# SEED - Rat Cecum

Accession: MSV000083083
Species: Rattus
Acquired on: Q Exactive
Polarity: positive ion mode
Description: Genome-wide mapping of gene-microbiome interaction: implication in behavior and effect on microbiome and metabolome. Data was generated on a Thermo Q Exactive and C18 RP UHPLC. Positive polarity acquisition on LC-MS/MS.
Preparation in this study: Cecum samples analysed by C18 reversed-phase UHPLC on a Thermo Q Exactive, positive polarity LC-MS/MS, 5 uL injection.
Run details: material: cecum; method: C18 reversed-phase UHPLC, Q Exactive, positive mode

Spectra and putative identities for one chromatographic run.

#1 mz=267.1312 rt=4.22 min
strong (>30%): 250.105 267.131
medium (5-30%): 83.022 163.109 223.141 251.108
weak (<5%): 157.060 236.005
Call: Ion C11H20N2NaO4+, likely [M+Na]+ of C11H20N2O4; structure open. Confidence 0.98.
Possible structures for C11H20N2O4 [M+Na]+ (probability): 2-(carbamoylcarbamoyl)-2-ethyl-3-methylhexanoic acid, CCCC(C)C(CC)(C(=O)O)C(=O)NC(N)=O 0.25 | other 0.75
Fragment ions: 267.131 = C11H20N2NaO4+ (precursor) | 250.105 = C11H17NNaO4+ (loss of NH3) | 223.141 = C10H20N2NaO2+ (loss of CO2) | 163.109 = C9H16NaO+

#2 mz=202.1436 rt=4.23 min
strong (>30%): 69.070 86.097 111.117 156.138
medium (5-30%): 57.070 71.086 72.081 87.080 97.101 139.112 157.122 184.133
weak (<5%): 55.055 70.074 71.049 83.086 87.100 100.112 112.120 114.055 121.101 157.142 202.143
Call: Ion C10H20NO3+, likely [M+H]+ of C10H19NO3; structure open. Confidence 0.99.
Fragment ions: 202.143 = C10H20NO3+ (precursor) | 184.133 = C10H18NO2+ (loss of H2O) | 157.122 = C9H17O2+ (loss of CH3NO) | 156.138 = C9H18NO+ (loss of CH2O2) | 139.112 = C9H15O+ (loss of CH5NO2) | 111.117 = C8H15+ (loss of C2H5NO3) | 97.101 = C7H13+ | 87.080 = C5H11O+ | 86.097 = C5H12N+ | 72.081 = C4H10N+ | 71.086 = C5H11+ | 69.070 = C5H9+ | 57.070 = C4H9+

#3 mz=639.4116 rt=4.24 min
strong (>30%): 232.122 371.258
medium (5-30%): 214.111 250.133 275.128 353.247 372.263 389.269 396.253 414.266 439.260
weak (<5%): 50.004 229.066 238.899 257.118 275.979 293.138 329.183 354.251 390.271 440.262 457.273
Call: Unknown.

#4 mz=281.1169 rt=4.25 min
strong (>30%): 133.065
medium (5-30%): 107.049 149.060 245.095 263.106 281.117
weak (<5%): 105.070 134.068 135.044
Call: The ion is C18H17O3+. Likely class: Furanoid lignans. Confidence 0.98.
Possible structures for C18H18O4 [M+H-H2O]+ (probability): Enterolactone, O=C1OCC(Cc2cccc(O)c2)C1Cc1cccc(O)c1 0.30 | other 0.70
Fragment ions: 281.117 = C18H17O3+ (precursor) | 263.106 = C18H15O2+ (loss of H2O) | 245.095 = C18H13O+ (loss of 2 H2O) | 149.060 = C9H9O2+ | 133.065 = C9H9O+ | 107.049 = C7H7O+

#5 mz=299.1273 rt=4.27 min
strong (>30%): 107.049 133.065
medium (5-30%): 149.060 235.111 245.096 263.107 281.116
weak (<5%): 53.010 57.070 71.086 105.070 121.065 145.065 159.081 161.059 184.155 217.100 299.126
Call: C18H18O4, seen as [M+H]+. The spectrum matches Enterolactone, c1ccc(O)cc1CC1COC(=O)C1Cc1cccc(O)c1 (MSI level 2). Stereochemistry is not determined. (Lignans, neolignans and related compounds > Furanoid lignans).
Fragment ions: 299.126 = C18H19O4+ (precursor) | 263.107 = C18H15O2+ (loss of 2 H2O) | 245.096 = C18H13O+ (loss of 3 H2O) | 235.111 = C17H15O+ (loss of CH2O2 + H2O) | 217.100 = C17H13+ (loss of CH6O4) | 161.059 = C10H9O2+ | 159.081 = C11H11O+ | 149.060 = C9H9O2+ | 145.065 = C10H9O+ | 133.065 = C9H9O+ | 121.065 = C8H9O+ | 107.049 = C7H7O+ from *Cc1cccc(O)c1 | 105.070 = C8H9+

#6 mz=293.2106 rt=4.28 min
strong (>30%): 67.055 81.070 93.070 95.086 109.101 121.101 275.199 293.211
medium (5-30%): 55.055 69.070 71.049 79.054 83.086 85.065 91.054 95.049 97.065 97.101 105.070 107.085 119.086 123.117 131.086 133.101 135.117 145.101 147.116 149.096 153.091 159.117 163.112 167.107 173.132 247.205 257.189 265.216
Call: The ion is C18H29O3+. Likely class: Fatty Acyls. Confidence 1.00.
Fragment ions: 293.211 = C18H29O3+ (precursor) | 265.216 = C17H29O2+ (loss of CO) | 257.189 = C18H25O+ (loss of 2 H2O) | 247.205 = C17H27O+ (loss of CH2O2) | 173.132 = C13H17+ | 167.107 = C10H15O2+ | 163.112 = C11H15O+ | 159.117 = C12H15+ | 153.091 = C9H13O2+ | 149.096 = C10H13O+ | 147.116 = C11H15+ | 145.101 = C11H13+ | 135.117 = C10H15+ | 133.101 = C10H13+ | 131.086 = C10H11+ | 123.117 = C9H15+ | 121.101 = C9H13+ | 119.086 = C9H11+ | 109.101 = C8H13+ | 107.085 = C8H11+ | 105.070 = C8H9+ | 97.101 = C7H13+ | 97.065 = C6H9O+ | 95.086 = C7H11+ | 95.049 = C6H7O+ | 93.070 = C7H9+ | 91.054 = C7H7+ | 85.065 = C5H9O+ | 83.086 = C6H11+ | 81.070 = C6H9+ | 79.054 = C6H7+ | 71.049 = C4H7O+ | 69.070 = C5H9+ | 67.055 = C5H7+ | 55.055 = C4H7+

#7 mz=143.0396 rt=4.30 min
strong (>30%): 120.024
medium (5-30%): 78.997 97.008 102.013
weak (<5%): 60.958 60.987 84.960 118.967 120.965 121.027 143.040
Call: No confident match or formula.

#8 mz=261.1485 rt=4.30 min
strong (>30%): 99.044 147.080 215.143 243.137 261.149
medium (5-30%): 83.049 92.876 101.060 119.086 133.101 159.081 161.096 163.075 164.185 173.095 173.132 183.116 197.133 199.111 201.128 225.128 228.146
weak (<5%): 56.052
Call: The ion is C16H21O3+. Confidence 1.00.
Fragment ions: 261.149 = C16H21O3+ (precursor) | 243.137 = C16H19O2+ (loss of H2O) | 225.128 = C16H17O+ (loss of 2 H2O) | 215.143 = C15H19O+ (loss of CH2O2) | 201.128 = C14H17O+ (loss of C2H4O2) | 199.111 = C14H15O+ (loss of C2H6O2) | 197.133 = C15H17+ (loss of CH2O2 + H2O) | 183.116 = C14H15+ (loss of C2H6O3) | 173.132 = C13H17+ (loss of C3H4O3) | 173.095 = C12H13O+ (loss of C4H8O2) | 163.075 = C10H11O2+ (loss of C6H10O) | 161.096 = C11H13O+ | 159.081 = C11H11O+ | 147.080 = C10H11O+ | 133.101 = C10H13+ | 119.086 = C9H11+ | 101.060 = C5H9O2+ | 99.044 = C5H7O2+ | 83.049 = C5H7O+

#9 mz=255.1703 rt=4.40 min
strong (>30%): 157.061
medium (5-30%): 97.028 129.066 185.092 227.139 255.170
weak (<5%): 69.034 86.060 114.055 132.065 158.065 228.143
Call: Ion C13H23N2O3+, likely [M+H]+ of C13H22N2O3; structure open. Likely class: Diazines. Confidence 0.97.
Possible structures for C13H22N2O3 [M+H]+ (probability): 1,5-diethyl-5-pentan-2-yl-1,3-diazinane-2,4,6-trione, CCCC(C)C1(CC)C(=O)NC(=O)N(CC)C1=O 0.13 | 5,5-diethyl-1-pentan-3-yl-1,3-diazinane-2,4,6-trione, CCC(CC)N1C(=O)NC(=O)C(CC)(CC)C1=O 0.04 | other 0.83
Fragment ions: 255.170 = C13H23N2O3+ (precursor) | 227.139 = C11H19N2O3+ (loss of C2H4) | 185.092 = C8H13N2O3+ (loss of C5H10) | 157.061 = C6H9N2O3+ (loss of C7H14) | 129.066 = C5H9N2O2+ | 114.055 = C5H8NO2+ | 97.028 = C5H5O2+

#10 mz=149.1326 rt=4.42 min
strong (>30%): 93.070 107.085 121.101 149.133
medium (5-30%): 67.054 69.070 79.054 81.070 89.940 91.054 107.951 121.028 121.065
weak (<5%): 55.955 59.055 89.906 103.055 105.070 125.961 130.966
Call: The ion is C11H17+. Confidence 1.00.
Fragment ions: 149.133 = C11H17+ (precursor) | 121.101 = C9H13+ (loss of C2H4) | 107.085 = C8H11+ (loss of C3H6) | 105.070 = C8H9+ (loss of C3H8) | 93.070 = C7H9+ (loss of C4H8) | 91.054 = C7H7+ (loss of C4H10) | 81.070 = C6H9+ (loss of C5H8) | 79.054 = C6H7+ (loss of C5H10) | 69.070 = C5H9+ (loss of C6H8) | 67.054 = C5H7+ (loss of C6H10)

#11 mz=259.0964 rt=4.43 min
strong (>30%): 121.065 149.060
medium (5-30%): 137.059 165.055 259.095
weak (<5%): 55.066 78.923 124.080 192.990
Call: The ion is C15H15O4+. Likely class: Stilbenes. Confidence 1.00.
Fragment ions: 259.095 = C15H15O4+ (precursor) | 165.055 = C9H9O3+ (loss of C6H6O) | 149.060 = C9H9O2+ | 137.059 = C8H9O2+ | 121.065 = C8H9O+

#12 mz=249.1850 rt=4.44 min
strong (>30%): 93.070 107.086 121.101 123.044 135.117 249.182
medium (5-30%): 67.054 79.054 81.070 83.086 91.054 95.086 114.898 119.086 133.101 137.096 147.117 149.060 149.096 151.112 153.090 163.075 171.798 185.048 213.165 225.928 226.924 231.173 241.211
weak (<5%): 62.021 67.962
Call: No confident match or formula.

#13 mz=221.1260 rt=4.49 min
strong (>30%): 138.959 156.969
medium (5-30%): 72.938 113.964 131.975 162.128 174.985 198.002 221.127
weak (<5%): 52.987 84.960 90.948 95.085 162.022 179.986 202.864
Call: Unknown.

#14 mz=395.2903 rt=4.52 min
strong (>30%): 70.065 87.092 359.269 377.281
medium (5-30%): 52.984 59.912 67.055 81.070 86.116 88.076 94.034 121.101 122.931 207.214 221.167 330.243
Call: Ion C22H39N2O4+, likely [M+H]+ of C22H38N2O4; structure open. Confidence 0.80.
Fragment ions: 377.281 = C22H37N2O3+ (loss of H2O) | 359.269 = C22H35N2O2+ (loss of 2 H2O) | 330.243 = C21H32NO2+ (loss of CH7NO2) | 121.101 = C9H13+ | 88.076 = C4H10NO+ | 87.092 = C4H11N2+ | 81.070 = C6H9+ | 70.065 = C4H8N+ | 67.055 = C5H7+

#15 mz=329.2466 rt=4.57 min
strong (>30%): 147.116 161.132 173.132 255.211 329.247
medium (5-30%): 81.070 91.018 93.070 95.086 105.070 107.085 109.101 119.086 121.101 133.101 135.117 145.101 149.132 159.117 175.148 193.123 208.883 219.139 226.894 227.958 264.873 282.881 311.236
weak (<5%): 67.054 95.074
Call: The ion is C22H33O2+. Likely class: Steroids and steroid derivatives. Confidence 1.00.
Fragment ions: 329.247 = C22H33O2+ (precursor) | 311.236 = C22H31O+ (loss of H2O) | 255.211 = C19H27+ (loss of C3H6O2) | 193.123 = C12H17O2+ | 175.148 = C13H19+ | 173.132 = C13H17+ | 161.132 = C12H17+ | 159.117 = C12H15+ | 149.132 = C11H17+ | 147.116 = C11H15+ | 145.101 = C11H13+ | 135.117 = C10H15+ | 133.101 = C10H13+ | 121.101 = C9H13+ | 119.086 = C9H11+ | 109.101 = C8H13+ | 107.085 = C8H11+ | 105.070 = C8H9+ | 95.086 = C7H11+ | 93.070 = C7H9+ | 81.070 = C6H9+ | 67.054 = C5H7+

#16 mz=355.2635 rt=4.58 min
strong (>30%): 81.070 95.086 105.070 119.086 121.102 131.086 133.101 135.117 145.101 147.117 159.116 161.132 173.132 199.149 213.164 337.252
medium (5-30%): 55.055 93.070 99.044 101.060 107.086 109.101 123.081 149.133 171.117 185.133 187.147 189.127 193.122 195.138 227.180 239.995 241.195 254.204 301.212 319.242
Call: The ion is C24H35O2+. Likely class: Steroids and steroid derivatives. Confidence 1.00.
Fragment ions: 337.252 = C24H33O+ (loss of H2O) | 319.242 = C24H31+ (loss of 2 H2O) | 254.204 = C19H26+• | 241.195 = C18H25+ | 227.180 = C17H23+ | 213.164 = C16H21+ | 195.138 = C12H19O2+ | 193.122 = C12H17O2+ | 189.127 = C13H17O+ | 185.133 = C14H17+ | 173.132 = C13H17+ | 171.117 = C13H15+ | 161.132 = C12H17+ | 159.116 = C12H15+ | 149.133 = C11H17+ | 147.117 = C11H15+ | 145.101 = C11H13+ | 135.117 = C10H15+ | 133.101 = C10H13+ | 131.086 = C10H11+ | 123.081 = C8H11O+ | 121.102 = C9H13+ | 119.086 = C9H11+ | 109.101 = C8H13+ | 107.086 = C8H11+ | 105.070 = C8H9+ | 101.060 = C5H9O2+ | 99.044 = C5H7O2+ | 95.086 = C7H11+ | 93.070 = C7H9+ | 81.070 = C6H9+ | 55.055 = C4H7+

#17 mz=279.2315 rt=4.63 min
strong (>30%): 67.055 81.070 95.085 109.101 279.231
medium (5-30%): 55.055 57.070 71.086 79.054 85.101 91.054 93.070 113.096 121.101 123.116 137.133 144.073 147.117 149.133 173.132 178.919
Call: The ion is C18H31O2+. Likely class: Fatty Acyls. Confidence 1.00.
Fragment ions: 279.231 = C18H31O2+ (precursor) | 149.133 = C11H17+ | 147.117 = C11H15+ | 137.133 = C10H17+ | 123.116 = C9H15+ | 121.101 = C9H13+ | 113.096 = C7H13O+ | 109.101 = C8H13+ | 95.085 = C7H11+ | 93.070 = C7H9+ | 91.054 = C7H7+ | 85.101 = C6H13+ | 81.070 = C6H9+ | 79.054 = C6H7+ | 71.086 = C5H11+ | 67.055 = C5H7+ | 57.070 = C4H9+ | 55.055 = C4H7+

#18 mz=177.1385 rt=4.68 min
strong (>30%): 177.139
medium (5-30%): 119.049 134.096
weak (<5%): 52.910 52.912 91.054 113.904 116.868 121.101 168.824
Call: The ion is C11H17N2+. Confidence 1.00.
Possible structures for C11H16N2 [M+H]+ (probability): 1-methyl-3-phenylpiperazine, CN1CCNC(c2ccccc2)C1 0.15 | 1-(3-Methylphenyl)piperazine, Cc1cccc(N2CCNCC2)c1 0.10 | 1-(4-methylphenyl)piperazine, Cc1ccc(N2CCNCC2)cc1 0.03 | other 0.72
Fragment ions: 177.139 = C11H17N2+ (precursor) | 134.096 = C9H12N+ (loss of C2H5N) | 121.101 = C9H13+ (loss of C2H4N2) | 91.054 = C7H7+ (loss of C4H10N2)
